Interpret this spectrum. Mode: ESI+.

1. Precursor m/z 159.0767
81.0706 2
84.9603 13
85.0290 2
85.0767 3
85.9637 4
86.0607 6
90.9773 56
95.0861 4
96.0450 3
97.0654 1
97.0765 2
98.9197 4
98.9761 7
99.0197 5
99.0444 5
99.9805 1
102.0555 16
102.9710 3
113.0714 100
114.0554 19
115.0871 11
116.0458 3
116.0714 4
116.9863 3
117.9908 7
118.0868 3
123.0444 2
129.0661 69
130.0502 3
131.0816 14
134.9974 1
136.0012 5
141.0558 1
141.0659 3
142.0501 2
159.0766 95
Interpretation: Fragments: 129.0661 C5H9N2O2+, 113.0714 C5H9N2O+. Ion formula C6H11N2O3+; adduct and structure open. Eluted at 0.3 min.

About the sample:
Organism or sample type: Mus musculus
Acquired on: Q Exactive
Preparation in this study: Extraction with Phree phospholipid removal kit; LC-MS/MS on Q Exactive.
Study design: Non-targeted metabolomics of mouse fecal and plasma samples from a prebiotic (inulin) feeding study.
Material: plasma
Treatment: inulin prebiotic
Extract: Phree phospholipid removal kit
Study: Plasma and Fecal Samples
Repository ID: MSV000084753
